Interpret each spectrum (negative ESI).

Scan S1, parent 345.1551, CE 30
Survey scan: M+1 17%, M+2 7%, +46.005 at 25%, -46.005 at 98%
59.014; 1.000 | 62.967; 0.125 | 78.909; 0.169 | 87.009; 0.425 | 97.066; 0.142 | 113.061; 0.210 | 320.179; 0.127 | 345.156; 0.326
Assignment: Ion formula C16H25O8-; adduct and structure open. Eluted at 7.9 min.
Fragment ions: 345.156 C16H25O8- precursor | 113.061 C6H9O2- | 97.066 C6H9O- | 87.009 C3H3O3- | 59.014 C2H3O2-

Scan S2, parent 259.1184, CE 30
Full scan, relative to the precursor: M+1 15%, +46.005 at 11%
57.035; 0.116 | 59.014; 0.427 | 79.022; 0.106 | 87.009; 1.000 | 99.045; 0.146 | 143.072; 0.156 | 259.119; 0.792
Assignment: Ion formula C12H19O6-; adduct and structure open. Eluted at 7.9 min.
Fragment ions: 259.119 C12H19O6- precursor | 143.072 C7H11O3- | 99.045 C5H7O2- | 87.009 C3H3O3- | 59.014 C2H3O2- | 57.035 C3H5O-

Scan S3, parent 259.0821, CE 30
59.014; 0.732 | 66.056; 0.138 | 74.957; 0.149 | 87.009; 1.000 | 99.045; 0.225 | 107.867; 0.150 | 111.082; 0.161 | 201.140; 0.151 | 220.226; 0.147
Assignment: Ion formula C11H15O7-; adduct and structure open. Eluted at 7.9 min.
Fragment ions: 111.082 C7H11O- | 99.045 C5H7O2- | 87.009 C3H3O3- | 59.014 C2H3O2-

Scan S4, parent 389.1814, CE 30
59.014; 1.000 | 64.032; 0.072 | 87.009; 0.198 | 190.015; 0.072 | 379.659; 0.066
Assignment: Ion formula C18H29O9-; adduct and structure open. Eluted at 7.8 min.
Fragment ions: 87.009 C3H3O3- | 59.014 C2H3O2-

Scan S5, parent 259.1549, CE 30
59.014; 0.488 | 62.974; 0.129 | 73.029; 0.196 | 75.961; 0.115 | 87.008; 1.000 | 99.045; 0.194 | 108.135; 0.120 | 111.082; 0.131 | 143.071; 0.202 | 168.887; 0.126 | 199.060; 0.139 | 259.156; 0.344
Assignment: Ion formula C13H23O5-; adduct and structure open. Eluted at 7.9 min.
Fragment ions: 259.156 C13H23O5- precursor | 143.071 C7H11O3- | 111.082 C7H11O- | 99.045 C5H7O2- | 87.008 C3H3O3- | 73.029 C3H5O2- | 59.014 C2H3O2-

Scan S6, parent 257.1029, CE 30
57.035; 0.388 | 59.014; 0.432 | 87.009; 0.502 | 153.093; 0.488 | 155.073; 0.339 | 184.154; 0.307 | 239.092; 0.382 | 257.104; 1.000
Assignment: Ion formula C12H17O6-; adduct and structure open. Eluted at 7.9 min.
Fragment ions: 257.104 C12H17O6- precursor | 239.092 C12H15O5- | 153.093 C9H13O2- | 87.009 C3H3O3- | 59.014 C2H3O2- | 57.035 C3H5O-

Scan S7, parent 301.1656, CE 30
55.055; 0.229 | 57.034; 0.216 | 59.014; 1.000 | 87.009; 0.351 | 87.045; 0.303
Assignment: Ion formula C15H25O6-; adduct and structure open. Eluted at 7.9 min.
Fragment ions: 87.045 C4H7O2- | 87.009 C3H3O3- | 59.014 C2H3O2- | 57.034 C3H5O- | 55.055 C4H7-

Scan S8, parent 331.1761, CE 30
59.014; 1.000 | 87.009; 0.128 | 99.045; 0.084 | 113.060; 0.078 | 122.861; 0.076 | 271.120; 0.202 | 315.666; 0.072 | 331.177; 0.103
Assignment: Ion formula C16H27O7-; adduct and structure open. Eluted at 7.8 min.
Fragment ions: 331.177 C16H27O7- precursor | 99.045 C5H7O2- | 87.009 C3H3O3- | 59.014 C2H3O2-

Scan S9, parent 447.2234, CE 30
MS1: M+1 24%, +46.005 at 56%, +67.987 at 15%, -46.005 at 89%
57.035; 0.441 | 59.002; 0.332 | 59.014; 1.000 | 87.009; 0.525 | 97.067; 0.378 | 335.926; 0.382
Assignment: Ion formula C21H35O10-; adduct and structure open. Eluted at 7.8 min.
Fragment ions: 97.067 C6H9O- | 87.009 C3H3O3- | 59.014 C2H3O2- | 57.035 C3H5O-

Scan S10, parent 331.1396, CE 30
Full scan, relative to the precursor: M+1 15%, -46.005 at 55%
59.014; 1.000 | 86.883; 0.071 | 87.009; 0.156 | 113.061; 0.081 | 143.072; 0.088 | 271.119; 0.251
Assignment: Ion formula C15H23O8-; adduct and structure open. Eluted at 7.9 min.
Fragment ions: 271.119 C13H19O6- | 143.072 C7H11O3- | 113.061 C6H9O2- | 87.009 C3H3O3- | 59.014 C2H3O2-

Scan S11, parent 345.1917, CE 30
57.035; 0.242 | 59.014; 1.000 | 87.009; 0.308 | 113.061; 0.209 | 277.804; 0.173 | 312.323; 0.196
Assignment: Ion formula C17H29O7-; adduct and structure open. Eluted at 7.8 min.
Fragment ions: 113.061 C6H9O2- | 87.009 C3H3O3- | 59.014 C2H3O2- | 57.035 C3H5O-

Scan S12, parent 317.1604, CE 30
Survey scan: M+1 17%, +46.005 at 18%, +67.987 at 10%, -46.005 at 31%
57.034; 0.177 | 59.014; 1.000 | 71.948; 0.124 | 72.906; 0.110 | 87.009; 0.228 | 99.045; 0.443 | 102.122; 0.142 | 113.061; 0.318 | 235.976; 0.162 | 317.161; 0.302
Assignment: Ion formula C15H25O7-; adduct and structure open. Eluted at 7.9 min.
Fragment ions: 317.161 C15H25O7- precursor | 113.061 C6H9O2- | 99.045 C5H7O2- | 87.009 C3H3O3- | 59.014 C2H3O2- | 57.034 C3H5O-

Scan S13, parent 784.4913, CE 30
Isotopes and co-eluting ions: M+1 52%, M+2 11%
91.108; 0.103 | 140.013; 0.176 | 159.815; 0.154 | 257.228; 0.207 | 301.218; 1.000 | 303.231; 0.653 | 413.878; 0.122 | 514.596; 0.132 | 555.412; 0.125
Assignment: PE 20:4_20:5, C45H72NO8P, [M-H]-; phosphatidylethanolamine by its class-specific fragments. Eluted at 7.9 min.
Fragment ions: 301.218 C20H29O2- | 257.228 C19H29-

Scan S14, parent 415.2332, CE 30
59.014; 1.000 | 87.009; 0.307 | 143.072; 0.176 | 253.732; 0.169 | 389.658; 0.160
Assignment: Ion formula C21H35O8-; adduct and structure open. Eluted at 7.9 min.
Fragment ions: 143.072 C7H11O3- | 87.009 C3H3O3- | 59.014 C2H3O2-

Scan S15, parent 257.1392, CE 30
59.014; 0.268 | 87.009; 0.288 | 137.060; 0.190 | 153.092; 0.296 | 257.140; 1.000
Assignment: Ion formula C13H21O5-; adduct and structure open. Eluted at 7.9 min.
Fragment ions: 257.140 C13H21O5- precursor | 153.092 C9H13O2- | 137.060 C8H9O2- | 87.009 C3H3O3- | 59.014 C2H3O2-

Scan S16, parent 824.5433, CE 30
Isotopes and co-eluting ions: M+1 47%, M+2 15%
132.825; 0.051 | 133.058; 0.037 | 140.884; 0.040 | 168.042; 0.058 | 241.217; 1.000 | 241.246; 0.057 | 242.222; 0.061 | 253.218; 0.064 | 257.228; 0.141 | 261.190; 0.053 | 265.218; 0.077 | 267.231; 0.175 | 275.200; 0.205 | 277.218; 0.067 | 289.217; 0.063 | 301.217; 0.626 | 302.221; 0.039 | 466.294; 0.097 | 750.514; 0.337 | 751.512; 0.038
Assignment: Likely formula C43H76NO8P ([M+CH3COO]-, ion C45H79NO10P-). Likely class: Glycerophospholipids. Eluted at 7.9 min.
Fragment ions: 466.294 C22H45NO7P- | 301.217 C20H29O2- | 289.217 C19H29O2- | 277.218 C18H29O2- | 265.218 C17H29O2- | 257.228 C19H29- | 241.217 C15H29O2- | 168.042 C4H11NO4P-

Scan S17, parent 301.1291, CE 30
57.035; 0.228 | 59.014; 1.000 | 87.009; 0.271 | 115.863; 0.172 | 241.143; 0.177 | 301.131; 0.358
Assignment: Ion formula C14H21O7-; adduct and structure open. Eluted at 7.9 min.
Fragment ions: 301.131 C14H21O7- precursor | 87.009 C3H3O3- | 59.014 C2H3O2- | 57.035 C3H5O-

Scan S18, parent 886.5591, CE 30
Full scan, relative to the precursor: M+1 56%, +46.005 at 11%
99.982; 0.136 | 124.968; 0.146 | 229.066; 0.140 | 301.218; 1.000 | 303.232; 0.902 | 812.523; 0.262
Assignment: PC 20:4_20:5, C48H78NO8P, [M+CH3COO]-; phosphatidylcholine by its class-specific fragments. Eluted at 7.9 min.
Fragment ions: 812.523 C47H75NO8P- | 303.232 C20H31O2- | 301.218 C20H29O2- | 229.066 C17H9O-

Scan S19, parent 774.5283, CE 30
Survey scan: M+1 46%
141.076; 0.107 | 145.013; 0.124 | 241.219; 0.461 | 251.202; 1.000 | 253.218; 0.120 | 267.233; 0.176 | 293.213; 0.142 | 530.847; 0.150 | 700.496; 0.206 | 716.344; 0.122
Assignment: [M+CH3COO]- of PC 15:0_16:2, C39H74NO8P (rule-based lipid annotation). Eluted at 7.8 min.
Fragment ions: 293.213 C18H29O3- | 267.233 C17H31O2- | 253.218 C16H29O2- | 251.202 C16H27O2-

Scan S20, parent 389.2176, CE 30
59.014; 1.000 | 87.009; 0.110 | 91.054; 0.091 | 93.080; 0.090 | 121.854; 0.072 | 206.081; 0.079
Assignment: Ion formula C19H33O8-; adduct and structure open. Eluted at 7.9 min.
Fragment ions: 87.009 C3H3O3- | 59.014 C2H3O2-

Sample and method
Species: Caenorhabditis elegans
Instrument: Thermo Orbitrap ID-X Tribrid
Study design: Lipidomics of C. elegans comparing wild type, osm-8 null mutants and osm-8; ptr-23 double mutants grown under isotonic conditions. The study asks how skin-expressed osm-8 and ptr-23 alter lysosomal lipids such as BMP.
Sample: time: day 1 adult; genotype: osm-8(dr170) mutant; medium: NGM plates with OP50, 51 mM NaCl; material: whole worms (day 1 adults); method: negative mode lipidomics, C18
Dataset: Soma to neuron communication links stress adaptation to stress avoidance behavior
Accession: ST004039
